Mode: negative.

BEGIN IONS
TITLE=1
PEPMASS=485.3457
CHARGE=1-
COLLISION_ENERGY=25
90.9968 16
111.0799 88 C7H11O-
173.0799 37 C8H13O4-
229.1054 46 C11H17O5-
247.1173 66 C11H19O6-
255.2309 100 C16H31O2-
385.3935 18
485.3453 49 C27H49O7- precursor
END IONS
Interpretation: Ion formula C27H49O7-; adduct and structure open. Class: Glycerolipids. tR 998 s.

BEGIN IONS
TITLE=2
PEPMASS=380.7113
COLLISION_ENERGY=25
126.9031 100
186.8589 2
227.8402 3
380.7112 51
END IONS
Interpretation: No confident match or formula. tR 1060 s.

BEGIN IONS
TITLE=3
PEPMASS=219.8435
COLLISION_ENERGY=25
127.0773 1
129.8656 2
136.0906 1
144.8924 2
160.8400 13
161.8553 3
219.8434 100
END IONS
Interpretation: Unknown. tR 1058 s.

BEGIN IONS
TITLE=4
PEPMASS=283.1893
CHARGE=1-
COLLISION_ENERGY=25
126.9032 15
221.1894 10 C15H25O- loss of CH2O3
239.2006 13 C15H27O2- loss of CO2
239.2371 6
265.1789 23 C16H25O3- loss of H2O
283.1897 100 C16H27O4- precursor
END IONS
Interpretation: Ion formula C16H27O4-; adduct and structure open. tR 1066 s.

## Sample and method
Organism: Mus musculus
Mass spectrometer: Thermo Q Exactive Plus Orbitrap
Preparation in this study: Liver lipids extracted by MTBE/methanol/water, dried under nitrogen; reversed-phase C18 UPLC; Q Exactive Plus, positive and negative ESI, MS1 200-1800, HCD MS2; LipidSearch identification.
Method: negative mode, reversed phase C18
Material: liver
Genotype: wild type
Treatment: high-fat diet
Time: 16 weeks
Data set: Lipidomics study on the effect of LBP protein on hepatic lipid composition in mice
